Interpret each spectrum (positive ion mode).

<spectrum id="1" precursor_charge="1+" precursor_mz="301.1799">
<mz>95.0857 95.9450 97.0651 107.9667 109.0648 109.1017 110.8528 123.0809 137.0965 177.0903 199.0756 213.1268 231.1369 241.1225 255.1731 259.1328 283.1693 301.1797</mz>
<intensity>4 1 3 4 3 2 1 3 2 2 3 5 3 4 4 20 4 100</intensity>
<annotation>"C7H11+" "" "C6H9O+" "" "C7H9O+" "C8H13+" "" "C8H11O+" "C9H13O+" "" "C13H11O2+" "C15H17O+ (C4H8O2 lost)" "" "C16H17O2+ (C3H8O lost)" "" "C16H19O3+ (C3H6 lost)" "C19H23O2+ (H2O lost)" "C19H25O3+ (precursor)"</annotation>
</spectrum>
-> The ion is C19H25O3+. (p = 1.00). RT = 5.6 min

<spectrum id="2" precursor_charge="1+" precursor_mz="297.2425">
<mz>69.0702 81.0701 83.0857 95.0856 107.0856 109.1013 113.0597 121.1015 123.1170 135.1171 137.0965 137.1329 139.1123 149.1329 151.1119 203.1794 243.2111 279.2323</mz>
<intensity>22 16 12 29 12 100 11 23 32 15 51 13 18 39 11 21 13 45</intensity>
<annotation>"C5H9+" "C6H9+" "C6H11+" "C7H11+" "C8H11+" "C8H13+" "C6H9O2+" "C9H13+" "C9H15+" "C10H15+" "C9H13O+" "C10H17+" "C9H15O+" "C11H17+" "C10H15O+" "C15H23+ (C3H10O3 lost)" "C18H27+ (3 H2O lost)" "C18H31O2+ (H2O lost)"</annotation>
</spectrum>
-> The ion is C18H33O3+. (p = 1.00). RT = 5.7 min

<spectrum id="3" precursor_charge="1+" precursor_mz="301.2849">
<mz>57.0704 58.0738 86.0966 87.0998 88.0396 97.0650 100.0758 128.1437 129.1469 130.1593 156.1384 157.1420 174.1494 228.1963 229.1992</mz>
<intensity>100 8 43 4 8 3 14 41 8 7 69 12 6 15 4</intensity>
<annotation>"C4H9+" "" "C5H12N+" "" "C3H6NO2+" "" "C5H10NO+" "C8H18N+" "" "C8H20N+" "C9H18NO+" "" "C9H20NO2+" "C13H26NO2+ (C4H11N lost)" ""</annotation>
</spectrum>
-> Ion C17H37N2O2+, likely [M+H]+ of C17H36N2O2; structure open. (p = 0.91). RT = 5.7 min

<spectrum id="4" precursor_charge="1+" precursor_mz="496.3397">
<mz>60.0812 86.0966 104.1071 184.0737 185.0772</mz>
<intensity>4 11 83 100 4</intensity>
<annotation>"" "C5H12N+" "C5H14NO+" "C5H15NO4P+" ""</annotation>
</spectrum>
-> LPC 16:0, C24H50NO7P, [M+H]+; lysophosphatidylcholine by its class-specific fragments. RT = 5.7 min

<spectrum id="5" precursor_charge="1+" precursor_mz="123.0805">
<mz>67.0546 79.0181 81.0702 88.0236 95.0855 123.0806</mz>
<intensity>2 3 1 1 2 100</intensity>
<annotation>"C5H7+ (C3H4O lost)" "C5H3O+ (C3H8 lost)" "C6H9+ (C2H2O lost)" "" "C7H11+ (CO lost)" "C8H11O+ (precursor)"</annotation>
</spectrum>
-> Ion C8H11O+, likely [M+H]+ of C8H10O; structure open. (p = 0.92). RT = 5.8 min.
Possible structures for C8H10O [M+H]+ (probability): 2-Phenylethanol, OCCc1ccccc1: 0.26; 4-Methylbenzyl alcohol, Cc1ccc(CO)cc1: 0.10; 5-ethylidene-7-oxabicyclo[2.2.1]hept-2-ene, CC=C1CC2C=CC1O2: 0.04; other: 0.60

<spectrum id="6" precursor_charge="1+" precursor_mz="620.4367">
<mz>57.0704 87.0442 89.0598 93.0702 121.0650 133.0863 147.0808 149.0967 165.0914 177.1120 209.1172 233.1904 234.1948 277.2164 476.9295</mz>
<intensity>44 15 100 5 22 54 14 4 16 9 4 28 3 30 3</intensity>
<annotation>"C4H9+" "C4H7O2+" "C4H9O2+" "C7H9+" "C8H9O+" "C6H13O3+" "C10H11O+" "C10H13O+" "C10H13O2+" "C8H17O4+" "C12H17O3+" "C16H25O+" "" "C18H29O2+" ""</annotation>
</spectrum>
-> Level 3: related to the [M+NH4]+ ion of Nonoxynol-9, CCCCCCCCCc1ccc(OCCOCCOCCOCCOCCOCCOCCOCCOCCO)cc1, with -CH2 (-14.0157 Da). Likely C32H58O10, observed as [M+NH4]+. Most simply one CH2 fewer (demethylated form or lower homolog), position undetermined. The link is tentative. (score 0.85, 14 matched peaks). RT = 5.9 min

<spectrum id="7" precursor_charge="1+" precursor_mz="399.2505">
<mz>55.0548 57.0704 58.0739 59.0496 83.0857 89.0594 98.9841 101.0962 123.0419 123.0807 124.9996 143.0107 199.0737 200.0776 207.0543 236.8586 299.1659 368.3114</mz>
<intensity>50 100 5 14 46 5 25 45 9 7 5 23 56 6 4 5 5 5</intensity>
<annotation>"C4H7+" "C4H9+" "" "C3H7O+" "C6H11+" "C4H9O2+" "H4O4P+" "C6H13O+" "" "" "C2H6O4P+" "C2H8O5P+" "C6H16O5P+" "" "" "" "" ""</annotation>
</spectrum>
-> [M+H]+ of Tri(butoxyethyl)phosphate (C18H39O7P); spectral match. CCCCOCCOP(=O)(OCCOCCCC)OCCOCCCC. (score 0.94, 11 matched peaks). RT = 6.0 min

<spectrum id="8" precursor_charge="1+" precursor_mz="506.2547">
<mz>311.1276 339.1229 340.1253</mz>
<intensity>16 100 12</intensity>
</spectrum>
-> Unassigned. RT = 6.0 min

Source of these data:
Source: Homo sapiens
MS platform: Q Exactive
Study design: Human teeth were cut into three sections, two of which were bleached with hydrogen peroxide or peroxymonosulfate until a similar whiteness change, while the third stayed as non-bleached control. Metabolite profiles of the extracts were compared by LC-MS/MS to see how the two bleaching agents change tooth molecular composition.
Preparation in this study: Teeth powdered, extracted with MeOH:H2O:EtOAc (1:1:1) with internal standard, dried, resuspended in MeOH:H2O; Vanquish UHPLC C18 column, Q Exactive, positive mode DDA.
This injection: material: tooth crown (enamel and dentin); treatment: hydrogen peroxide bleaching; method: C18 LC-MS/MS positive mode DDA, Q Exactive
Project: phase 3 300 human teeth samples
Tags: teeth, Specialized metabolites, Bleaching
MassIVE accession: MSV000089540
